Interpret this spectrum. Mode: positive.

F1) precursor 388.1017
strong (>30%): 148.039 [C8H6NO2+] 232.060 [C12H10NO4+] 286.070 [C15H12NO5+]
medium (5-30%): 139.039 [C7H7O3+] 228.029 247.166 287.074 370.091 [C19H16NO7+] 388.102 [C19H18NO8+ precursor]
weak (<5%): 149.042 160.039 202.049 233.063 248.170 250.071
Which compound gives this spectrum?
Ion formula probably C19H18NO8+. Eluted at 3.7 min.

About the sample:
Source: Alternaria
Instrument: Q Exactive
Method: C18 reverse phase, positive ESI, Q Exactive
Extract: ethyl acetate
Material: fungal culture extract
Time: 3 weeks
Title: Chemical and Genetic Fungal Diversity
